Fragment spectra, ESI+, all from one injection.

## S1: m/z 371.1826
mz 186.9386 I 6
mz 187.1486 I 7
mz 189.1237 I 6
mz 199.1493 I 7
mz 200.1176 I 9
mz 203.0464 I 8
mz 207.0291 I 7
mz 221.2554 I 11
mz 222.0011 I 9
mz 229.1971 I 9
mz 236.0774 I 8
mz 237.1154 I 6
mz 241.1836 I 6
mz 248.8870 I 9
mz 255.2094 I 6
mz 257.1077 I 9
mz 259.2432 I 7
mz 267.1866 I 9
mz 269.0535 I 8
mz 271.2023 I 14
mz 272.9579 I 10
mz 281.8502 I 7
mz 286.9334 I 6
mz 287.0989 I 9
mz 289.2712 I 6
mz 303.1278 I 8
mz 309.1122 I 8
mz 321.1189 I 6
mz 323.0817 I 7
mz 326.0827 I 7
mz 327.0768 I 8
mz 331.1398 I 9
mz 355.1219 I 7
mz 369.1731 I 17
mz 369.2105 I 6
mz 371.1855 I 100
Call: Unknown. Elutes at 4.9 min.

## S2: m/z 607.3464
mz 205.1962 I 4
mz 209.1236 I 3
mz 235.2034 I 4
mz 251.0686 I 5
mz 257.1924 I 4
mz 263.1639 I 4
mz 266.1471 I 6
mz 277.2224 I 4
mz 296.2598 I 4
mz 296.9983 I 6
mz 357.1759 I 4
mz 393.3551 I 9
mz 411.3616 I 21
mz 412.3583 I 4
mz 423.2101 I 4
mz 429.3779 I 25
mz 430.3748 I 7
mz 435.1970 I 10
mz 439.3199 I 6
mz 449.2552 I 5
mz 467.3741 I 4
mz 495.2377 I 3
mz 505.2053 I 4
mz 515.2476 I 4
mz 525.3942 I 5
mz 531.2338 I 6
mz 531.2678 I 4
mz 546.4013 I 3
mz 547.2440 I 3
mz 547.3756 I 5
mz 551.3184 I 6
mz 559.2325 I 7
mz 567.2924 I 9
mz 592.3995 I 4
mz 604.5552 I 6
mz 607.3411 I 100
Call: No annotation. Elutes at 8.3 min.

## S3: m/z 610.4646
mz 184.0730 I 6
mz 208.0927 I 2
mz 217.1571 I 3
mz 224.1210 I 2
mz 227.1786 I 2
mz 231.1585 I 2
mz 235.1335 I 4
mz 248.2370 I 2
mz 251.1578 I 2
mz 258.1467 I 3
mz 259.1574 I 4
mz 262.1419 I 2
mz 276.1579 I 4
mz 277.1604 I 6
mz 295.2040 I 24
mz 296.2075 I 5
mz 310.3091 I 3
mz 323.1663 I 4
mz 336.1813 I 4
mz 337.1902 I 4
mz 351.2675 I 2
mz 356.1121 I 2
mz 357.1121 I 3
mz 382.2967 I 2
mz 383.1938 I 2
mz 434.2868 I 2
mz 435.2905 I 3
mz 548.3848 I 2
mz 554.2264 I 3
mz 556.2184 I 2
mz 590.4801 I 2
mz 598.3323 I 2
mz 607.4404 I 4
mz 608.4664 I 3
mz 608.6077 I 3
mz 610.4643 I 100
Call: Likely formula C33H65NO7 ([M+Na]+, ion C33H65NNaO7+). This ion alone may not settle the call. Confidence 0.90. Elutes at 9.4 min.
Fragment ions: 217.1571 = C13H22NaO+; 227.1786 = C17H23+; 231.1585 = C12H23O4+; 235.1335 = C14H19O3+; 248.2370 = C17H30N+; 259.1574 = C16H21NO2+•; 310.3091 = C20H40NO+; 610.4643 = C33H65NNaO7+ precursor

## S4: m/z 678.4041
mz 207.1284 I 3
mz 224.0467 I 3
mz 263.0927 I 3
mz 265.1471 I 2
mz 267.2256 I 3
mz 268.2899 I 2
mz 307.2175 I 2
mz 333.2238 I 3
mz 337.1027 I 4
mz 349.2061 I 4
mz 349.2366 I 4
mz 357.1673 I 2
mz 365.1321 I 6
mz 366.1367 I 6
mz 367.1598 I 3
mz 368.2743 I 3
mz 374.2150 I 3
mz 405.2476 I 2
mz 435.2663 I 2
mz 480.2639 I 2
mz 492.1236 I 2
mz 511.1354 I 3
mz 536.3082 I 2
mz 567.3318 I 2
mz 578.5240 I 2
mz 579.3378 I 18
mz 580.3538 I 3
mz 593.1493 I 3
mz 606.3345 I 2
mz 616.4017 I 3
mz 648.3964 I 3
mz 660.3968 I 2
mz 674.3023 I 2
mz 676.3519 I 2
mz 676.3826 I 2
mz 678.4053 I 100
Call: Likely formula C32H57N5O9 ([M+Na]+, ion C32H57N5NaO9+). This ion alone may not settle the call. Confidence 0.93. Elutes at 6.8 min.
Fragment ions: 263.0927 = C15H11N4O+; 265.1471 = C18H19NO+•; 307.2175 = C21H27N2+; 366.1367 = C13H21N5NaO6+; 368.2743 = C16H38N3O6+; 435.2663 = C18H40N2NaO8+; 580.3538 = C28H51N3NaO8+; 606.3345 = C29H49N3NaO9+; 648.3964 = C31H55N5NaO8+; 660.3968 = C32H55N5NaO8+; 678.4053 = C32H57N5NaO9+ precursor

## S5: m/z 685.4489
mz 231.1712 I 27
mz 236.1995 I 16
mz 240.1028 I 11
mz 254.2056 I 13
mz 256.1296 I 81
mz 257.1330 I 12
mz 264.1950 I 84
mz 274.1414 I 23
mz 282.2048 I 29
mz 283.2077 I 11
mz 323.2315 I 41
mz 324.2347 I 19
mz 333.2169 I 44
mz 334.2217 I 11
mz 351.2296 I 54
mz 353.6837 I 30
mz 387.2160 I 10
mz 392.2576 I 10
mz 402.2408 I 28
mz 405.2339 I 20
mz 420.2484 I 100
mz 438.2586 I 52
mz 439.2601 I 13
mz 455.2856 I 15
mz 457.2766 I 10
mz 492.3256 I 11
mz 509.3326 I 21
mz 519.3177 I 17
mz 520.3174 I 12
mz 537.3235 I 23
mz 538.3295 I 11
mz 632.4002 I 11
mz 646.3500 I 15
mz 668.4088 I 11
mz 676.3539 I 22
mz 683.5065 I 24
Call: Likely formula C33H57N5O9 ([M+NH4]+, ion C33H61N6O9+). Confidence 0.96. Elutes at 6.7 min.
Chance of each structure for C33H57N5O9 [M+NH4]+: 0.16 Stephensiolide F, CCCCCCC=CCCCC(=O)NC1C(=O)NC(CO)C(=O)NC(CO)C(=O)NC(C(C)C)C(=O)NC(C(C)CC)C(=O)OC1C; 0.84 other
Fragment ions: 231.1712 = C11H23N2O3+; 240.1028 = C15H14NO2+; 256.1296 = C11H18N3O4+; 264.1950 = C16H26NO2+; 333.2169 = C19H29N2O3+; 351.2296 = C20H27N6+; 402.2408 = C24H34O5+•; 405.2339 = C17H33N4O7+; 420.2484 = C22H34N3O5+; 438.2586 = C22H36N3O6+; 455.2856 = C22H39N4O6+; 457.2766 = C20H37N6O6+; 509.3326 = C26H45N4O6+; 519.3177 = C29H45NO7+•; 537.3235 = C22H45N6O9+; 632.4002 = C33H54N5O7+

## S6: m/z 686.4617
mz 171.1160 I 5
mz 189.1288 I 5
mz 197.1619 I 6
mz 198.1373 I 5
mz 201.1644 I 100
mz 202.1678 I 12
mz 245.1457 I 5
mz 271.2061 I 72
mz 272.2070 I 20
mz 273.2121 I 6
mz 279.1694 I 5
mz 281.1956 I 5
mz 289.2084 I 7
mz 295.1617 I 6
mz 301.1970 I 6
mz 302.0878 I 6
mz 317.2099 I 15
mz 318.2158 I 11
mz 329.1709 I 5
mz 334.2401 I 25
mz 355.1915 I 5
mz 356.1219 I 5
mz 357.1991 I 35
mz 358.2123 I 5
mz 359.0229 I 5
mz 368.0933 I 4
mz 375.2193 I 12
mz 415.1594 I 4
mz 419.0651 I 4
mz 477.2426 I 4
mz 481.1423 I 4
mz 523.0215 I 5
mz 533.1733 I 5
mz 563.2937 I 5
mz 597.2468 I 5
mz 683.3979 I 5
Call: The ion is C40H64NO8+. This ion alone may not settle the call. Confidence 0.96. Elutes at 5.6 min.
Fragment ions: 171.1160 = C13H15+; 201.1644 = C15H21+; 271.2061 = C19H27O+; 281.1956 = C13H29O6+; 302.0878 = C12H16NO8+; 317.2099 = C20H29O3+; 355.1915 = C22H27O4+; 375.2193 = C25H29NO2+•

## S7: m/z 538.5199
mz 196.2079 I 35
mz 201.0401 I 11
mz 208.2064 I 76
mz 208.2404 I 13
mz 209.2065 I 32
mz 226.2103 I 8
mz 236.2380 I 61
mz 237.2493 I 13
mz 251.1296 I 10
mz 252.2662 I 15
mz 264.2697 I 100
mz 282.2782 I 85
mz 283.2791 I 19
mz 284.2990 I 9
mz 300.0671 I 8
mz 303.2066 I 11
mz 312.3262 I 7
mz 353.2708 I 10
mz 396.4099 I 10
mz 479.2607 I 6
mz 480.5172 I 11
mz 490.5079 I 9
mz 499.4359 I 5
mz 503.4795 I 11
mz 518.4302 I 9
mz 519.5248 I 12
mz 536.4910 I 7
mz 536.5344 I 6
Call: [M+H]+ of Cer 34:1;O2, C34H67NO3 (rule-based lipid annotation). Elutes at 10.9 min.
Fragment ions: 208.2064 = C14H26N+; 236.2380 = C16H30N+; 282.2782 = C18H36NO+; 312.3262 = C20H42NO+; 503.4795 = C34H63O2+

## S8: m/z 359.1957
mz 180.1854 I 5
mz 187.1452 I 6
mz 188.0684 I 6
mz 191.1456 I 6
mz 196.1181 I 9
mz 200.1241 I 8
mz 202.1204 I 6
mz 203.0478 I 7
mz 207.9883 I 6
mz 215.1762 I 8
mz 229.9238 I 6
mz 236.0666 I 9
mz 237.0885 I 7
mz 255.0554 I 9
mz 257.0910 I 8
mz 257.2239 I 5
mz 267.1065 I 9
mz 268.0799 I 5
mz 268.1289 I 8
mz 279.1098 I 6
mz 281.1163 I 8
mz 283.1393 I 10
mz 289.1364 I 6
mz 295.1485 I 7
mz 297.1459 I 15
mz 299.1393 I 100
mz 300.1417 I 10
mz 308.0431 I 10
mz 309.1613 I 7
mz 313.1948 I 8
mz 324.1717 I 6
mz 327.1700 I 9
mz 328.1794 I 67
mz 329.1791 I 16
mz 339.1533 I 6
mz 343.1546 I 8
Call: Likely formula C20H26N2O4 ([M+H]+, ion C20H27N2O4+). Confidence 0.96. Elutes at 3.8 min.
Chance of each structure for C20H26N2O4 [M+H]+: 0.43 Gelsemicine, CCC1NC2CC3(C(=O)N(OC)c4cc(OC)ccc43)C3CC1C2CO3; 0.04 CCC1(CO)NC2CC3(C(=O)N(OC)c4ccccc43)C3CC1C2CO3; 0.03 CCC12COC3C(C1)C(CO)C(CC31C(=O)N(OC)c3ccccc31)N2; 0.50 other
Fragment ions: 257.0910 = C14H13N2O3+; 281.1163 = C18H17O3+; 299.1393 = C17H19N2O3+; 327.1700 = C19H23N2O3+; 328.1794 = C19H24N2O3+•

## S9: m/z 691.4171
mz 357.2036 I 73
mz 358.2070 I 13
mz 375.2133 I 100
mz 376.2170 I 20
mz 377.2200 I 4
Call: The ion is C40H60NaO8+. Confidence 0.99. Elutes at 5.6 min.
Fragment ions: 357.2036 = C20H30NaO4+; 375.2133 = C20H32NaO5+

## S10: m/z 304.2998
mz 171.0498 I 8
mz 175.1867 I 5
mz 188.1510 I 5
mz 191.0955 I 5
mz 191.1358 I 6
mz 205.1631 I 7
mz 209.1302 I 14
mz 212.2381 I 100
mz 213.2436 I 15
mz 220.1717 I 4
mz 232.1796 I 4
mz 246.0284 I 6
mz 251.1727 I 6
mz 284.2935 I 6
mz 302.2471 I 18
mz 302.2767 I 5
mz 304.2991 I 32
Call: The ion is C21H38N+. Likely class: Benzene and substituted derivatives. Confidence 0.92. Elutes at 6.5 min.
Fragment ions: 212.2381 = C14H30N+; 304.2991 = C21H38N+ precursor

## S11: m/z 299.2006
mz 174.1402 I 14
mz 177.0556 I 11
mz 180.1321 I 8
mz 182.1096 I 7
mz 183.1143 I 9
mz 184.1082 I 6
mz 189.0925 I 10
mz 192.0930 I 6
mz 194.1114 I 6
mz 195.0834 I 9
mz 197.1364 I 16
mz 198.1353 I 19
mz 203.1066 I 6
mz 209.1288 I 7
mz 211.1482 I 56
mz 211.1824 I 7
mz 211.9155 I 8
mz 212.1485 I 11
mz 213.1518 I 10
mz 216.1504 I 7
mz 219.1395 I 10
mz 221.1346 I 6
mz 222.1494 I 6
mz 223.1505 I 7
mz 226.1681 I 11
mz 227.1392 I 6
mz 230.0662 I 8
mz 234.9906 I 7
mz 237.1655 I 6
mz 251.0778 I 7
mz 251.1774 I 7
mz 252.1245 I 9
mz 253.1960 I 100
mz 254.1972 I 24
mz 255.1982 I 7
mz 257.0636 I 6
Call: The ion is C20H27O2+. Confidence 0.96. Elutes at 4.0 min.
Fragment ions: 174.1402 = C13H18+•; 203.1066 = C13H15O2+; 211.1482 = C16H19+; 253.1960 = C19H25+

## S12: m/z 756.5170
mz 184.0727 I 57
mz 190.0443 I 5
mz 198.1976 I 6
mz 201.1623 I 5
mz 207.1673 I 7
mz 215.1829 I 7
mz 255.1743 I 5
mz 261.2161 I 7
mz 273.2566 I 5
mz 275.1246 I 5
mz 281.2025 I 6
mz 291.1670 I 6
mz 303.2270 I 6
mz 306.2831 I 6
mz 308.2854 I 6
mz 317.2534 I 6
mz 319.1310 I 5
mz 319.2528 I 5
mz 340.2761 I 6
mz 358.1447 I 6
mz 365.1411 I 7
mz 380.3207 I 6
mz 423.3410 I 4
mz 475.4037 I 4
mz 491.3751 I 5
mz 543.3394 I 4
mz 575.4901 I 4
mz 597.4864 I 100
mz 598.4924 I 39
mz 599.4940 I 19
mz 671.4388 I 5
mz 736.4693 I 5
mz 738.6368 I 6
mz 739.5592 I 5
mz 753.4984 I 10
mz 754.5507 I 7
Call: The ion is C41H75NO9P+. Confidence 0.92. Elutes at 8.6 min.
Fragment ions: 184.0727 = C5H15NO4P+; 255.1743 = C18H23O+; 273.2566 = C20H33+; 275.1246 = C9H24O7P+; 319.1310 = C14H24O6P+; 491.3751 = C30H51O5+

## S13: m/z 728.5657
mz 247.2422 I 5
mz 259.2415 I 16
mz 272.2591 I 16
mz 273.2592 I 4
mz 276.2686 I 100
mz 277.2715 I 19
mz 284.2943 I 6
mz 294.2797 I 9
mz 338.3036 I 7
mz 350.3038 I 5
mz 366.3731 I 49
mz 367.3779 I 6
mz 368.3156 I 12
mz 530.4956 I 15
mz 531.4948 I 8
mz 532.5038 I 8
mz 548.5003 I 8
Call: Likely formula C41H77NO9 ([M+H]+, ion C41H78NO9+). Confidence 0.97. Elutes at 9.7 min.
Fragment ions: 247.2422 = C18H31+; 259.2415 = C19H31+; 272.2591 = C16H34NO2+; 276.2686 = C19H34N+; 284.2943 = C18H38NO+; 294.2797 = C19H36NO+; 338.3036 = C21H40NO2+; 350.3038 = C22H40NO2+; 366.3731 = C24H48NO+; 368.3156 = C22H42NO3+

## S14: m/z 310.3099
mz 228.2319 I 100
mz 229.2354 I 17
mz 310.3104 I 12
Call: Likely formula C20H39NO ([M+H]+, ion C20H40NO+). Confidence 0.92. Elutes at 8.5 min.
Chance of each structure for C20H39NO [M+H]+: 0.31 N-cyclohexyltetradecanamide, CCCCCCCCCCCCCC(=O)NC1CCCCC1; 0.69 other
Fragment ions: 228.2319 = C14H30NO+; 310.3104 = C20H40NO+ precursor

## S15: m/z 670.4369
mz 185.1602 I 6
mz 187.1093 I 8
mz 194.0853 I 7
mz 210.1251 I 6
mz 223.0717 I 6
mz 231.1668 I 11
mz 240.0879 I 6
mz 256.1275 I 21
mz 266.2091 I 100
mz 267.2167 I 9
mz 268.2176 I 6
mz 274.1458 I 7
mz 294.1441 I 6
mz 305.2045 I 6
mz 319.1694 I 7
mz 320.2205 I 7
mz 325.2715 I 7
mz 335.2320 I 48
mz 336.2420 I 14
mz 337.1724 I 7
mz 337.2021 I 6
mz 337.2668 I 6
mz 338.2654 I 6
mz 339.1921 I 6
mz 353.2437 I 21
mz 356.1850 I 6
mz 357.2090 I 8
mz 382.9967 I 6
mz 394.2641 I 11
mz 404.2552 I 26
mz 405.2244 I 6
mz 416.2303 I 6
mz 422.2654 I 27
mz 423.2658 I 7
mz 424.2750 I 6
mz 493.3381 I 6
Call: Likely formula C33H59N5O9 ([M+H]+, ion C33H60N5O9+). Confidence 0.90. Elutes at 6.3 min.
Chance of each structure for C33H59N5O9 [M+H]+: 0.25 Stephensiolide I, CCCCCCCCCCCC(=O)NC1C(=O)NC(CO)C(=O)NC(CO)C(=O)NC(C(C)C)C(=O)NC(C(C)CC)C(=O)OC1C; 0.75 other
Fragment ions: 223.0717 = C10H11N2O4+; 240.0879 = C12H10N5O+; 266.2091 = C14H26N4O+•; 267.2167 = C14H27N4O+; 294.1441 = C14H20N3O4+; 319.1694 = C22H23O2+; 335.2320 = C19H31N2O3+; 336.2420 = C22H30N3+; 337.1724 = C12H25N4O7+; 338.2654 = C15H36N3O5+; 339.1921 = C17H27N2O5+; 353.2437 = C19H33N2O4+; 394.2641 = C16H36N5O6+; 405.2244 = C18H33N2O8+; 422.2654 = C22H36N3O5+; 424.2750 = C17H38N5O7+

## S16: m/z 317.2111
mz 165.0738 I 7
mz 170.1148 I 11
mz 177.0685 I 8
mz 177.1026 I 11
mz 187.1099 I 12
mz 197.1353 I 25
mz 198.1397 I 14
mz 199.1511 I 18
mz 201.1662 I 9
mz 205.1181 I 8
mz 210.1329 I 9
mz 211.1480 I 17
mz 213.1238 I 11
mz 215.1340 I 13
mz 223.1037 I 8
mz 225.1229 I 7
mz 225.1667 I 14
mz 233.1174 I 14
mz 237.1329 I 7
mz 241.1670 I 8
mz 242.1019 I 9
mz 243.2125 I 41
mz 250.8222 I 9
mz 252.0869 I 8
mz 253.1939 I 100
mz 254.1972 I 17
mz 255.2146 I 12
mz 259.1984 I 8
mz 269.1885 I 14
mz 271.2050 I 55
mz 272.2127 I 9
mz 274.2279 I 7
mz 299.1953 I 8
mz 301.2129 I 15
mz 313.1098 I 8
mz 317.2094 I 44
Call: The ion is C20H29O3+. Confidence 0.99. Elutes at 5.4 min.
Fragment ions: 198.1397 = C15H18+•; 211.1480 = C16H19+; 233.1174 = C14H17O3+; 253.1939 = C19H25+; 269.1885 = C19H25O+; 271.2050 = C19H27O+; 317.2094 = C20H29O3+ precursor

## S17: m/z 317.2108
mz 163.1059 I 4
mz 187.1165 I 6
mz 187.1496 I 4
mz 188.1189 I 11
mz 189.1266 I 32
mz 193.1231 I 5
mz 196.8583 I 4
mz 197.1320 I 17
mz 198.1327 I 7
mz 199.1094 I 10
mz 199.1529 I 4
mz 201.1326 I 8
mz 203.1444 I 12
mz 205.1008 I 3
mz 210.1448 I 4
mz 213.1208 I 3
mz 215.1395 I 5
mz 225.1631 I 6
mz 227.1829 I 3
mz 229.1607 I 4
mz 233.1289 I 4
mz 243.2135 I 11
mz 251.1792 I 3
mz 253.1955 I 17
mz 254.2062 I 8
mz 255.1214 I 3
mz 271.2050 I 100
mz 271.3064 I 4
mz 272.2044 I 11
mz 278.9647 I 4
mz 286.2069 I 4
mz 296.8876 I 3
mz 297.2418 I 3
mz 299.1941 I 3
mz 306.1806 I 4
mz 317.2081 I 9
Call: The ion is C20H29O3+. Confidence 1.00. Elutes at 6.4 min.
Fragment ions: 188.1189 = C13H16O+•; 189.1266 = C13H17O+; 193.1231 = C12H17O2+; 197.1320 = C15H17+; 225.1631 = C17H21+; 253.1955 = C19H25+; 271.2050 = C19H27O+; 317.2081 = C20H29O3+ precursor

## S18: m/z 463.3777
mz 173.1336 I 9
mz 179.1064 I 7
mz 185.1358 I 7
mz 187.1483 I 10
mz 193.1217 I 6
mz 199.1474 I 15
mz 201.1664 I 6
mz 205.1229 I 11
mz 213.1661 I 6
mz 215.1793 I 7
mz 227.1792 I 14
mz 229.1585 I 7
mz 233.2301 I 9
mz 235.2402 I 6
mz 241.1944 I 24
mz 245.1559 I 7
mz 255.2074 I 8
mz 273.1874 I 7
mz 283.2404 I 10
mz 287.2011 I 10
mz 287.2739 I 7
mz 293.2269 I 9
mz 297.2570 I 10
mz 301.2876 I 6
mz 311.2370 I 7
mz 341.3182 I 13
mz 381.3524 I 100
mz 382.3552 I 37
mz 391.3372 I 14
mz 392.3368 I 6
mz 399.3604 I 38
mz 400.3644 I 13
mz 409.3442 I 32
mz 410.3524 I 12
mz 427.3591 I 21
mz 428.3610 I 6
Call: Likely formula C29H50O4 ([M+H]+, ion C29H51O4+). Confidence 0.98. Elutes at 9.0 min.
Fragment ions: 179.1064 = C11H15O2+; 187.1483 = C14H19+; 193.1217 = C12H17O2+; 199.1474 = C15H19+; 205.1229 = C13H17O2+; 215.1793 = C16H23+; 227.1792 = C17H23+; 229.1585 = C16H21O+; 241.1944 = C18H25+; 287.2739 = C21H35+; 301.2876 = C22H37+; 381.3524 = C28H45+; 391.3372 = C29H43+; 399.3604 = C28H47O+; 409.3442 = C29H45O+; 410.3524 = C29H46O+•

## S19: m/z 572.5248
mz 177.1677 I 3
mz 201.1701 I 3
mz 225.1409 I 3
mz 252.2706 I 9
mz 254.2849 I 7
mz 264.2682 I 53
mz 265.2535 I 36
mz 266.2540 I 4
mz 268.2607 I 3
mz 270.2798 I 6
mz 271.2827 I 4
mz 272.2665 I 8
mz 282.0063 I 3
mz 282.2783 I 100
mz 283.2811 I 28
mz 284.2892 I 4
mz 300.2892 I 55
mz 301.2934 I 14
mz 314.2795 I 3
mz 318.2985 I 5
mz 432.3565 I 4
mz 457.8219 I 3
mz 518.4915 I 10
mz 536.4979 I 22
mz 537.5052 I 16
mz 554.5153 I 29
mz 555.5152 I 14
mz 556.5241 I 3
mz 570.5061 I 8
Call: Likely formula C34H69NO5 ([M+H]+, ion C34H70NO5+). Confidence 0.97. Elutes at 10.1 min.
Fragment ions: 254.2849 = C17H36N+; 264.2682 = C18H34N+; 265.2535 = C18H33O+; 270.2798 = C17H36NO+; 282.2783 = C18H36NO+; 300.2892 = C18H38NO2+; 318.2985 = C18H40NO3+; 518.4915 = C34H64NO2+; 554.5153 = C34H68NO4+

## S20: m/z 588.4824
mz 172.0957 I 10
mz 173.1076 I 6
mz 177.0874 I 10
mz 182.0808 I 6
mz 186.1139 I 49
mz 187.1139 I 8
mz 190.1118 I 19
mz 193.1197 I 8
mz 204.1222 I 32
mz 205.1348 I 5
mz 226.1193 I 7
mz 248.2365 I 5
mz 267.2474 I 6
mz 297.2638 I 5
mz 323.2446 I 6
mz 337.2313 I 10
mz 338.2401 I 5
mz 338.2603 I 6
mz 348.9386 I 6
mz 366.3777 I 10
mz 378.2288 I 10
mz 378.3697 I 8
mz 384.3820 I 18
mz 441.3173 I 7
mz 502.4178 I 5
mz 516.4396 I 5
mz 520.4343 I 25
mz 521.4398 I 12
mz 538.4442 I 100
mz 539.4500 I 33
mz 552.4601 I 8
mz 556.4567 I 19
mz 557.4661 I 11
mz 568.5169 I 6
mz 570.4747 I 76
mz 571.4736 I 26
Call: Likely formula C33H65NO7 ([M+H]+, ion C33H66NO7+). Confidence 0.94. Elutes at 9.4 min.
Fragment ions: 172.0957 = C8H14NO3+; 182.0808 = C9H12NO3+; 204.1222 = C9H18NO4+; 248.2365 = C17H30N+; 384.3820 = C24H50NO2+; 516.4396 = C33H58NO3+; 520.4343 = C32H58NO4+; 538.4442 = C32H60NO5+; 552.4601 = C33H62NO5+; 556.4567 = C32H62NO6+; 570.4747 = C33H64NO6+

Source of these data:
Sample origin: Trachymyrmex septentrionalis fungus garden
Acquired on: maXis
Material: fungus garden
Method: C18 reversed phase, ESI, maXis Q-TOF
Extract: dichloromethane/methanol
Data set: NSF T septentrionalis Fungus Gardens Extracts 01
